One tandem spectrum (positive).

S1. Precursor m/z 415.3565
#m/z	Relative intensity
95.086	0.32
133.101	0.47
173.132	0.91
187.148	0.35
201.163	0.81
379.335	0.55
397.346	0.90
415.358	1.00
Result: Ion formula C28H47O2+; adduct and structure open. Estimated probability 0.99. Collision energy 28.
Annotated peaks: 95.086: C7H11+; 133.101: C10H13+; 173.132: C13H17+; 187.148: C14H19+; 201.163: C15H21+; 379.335: C28H43+ (loss of 2 H2O); 397.346: C28H45O+ (loss of H2O); 415.358: precursor
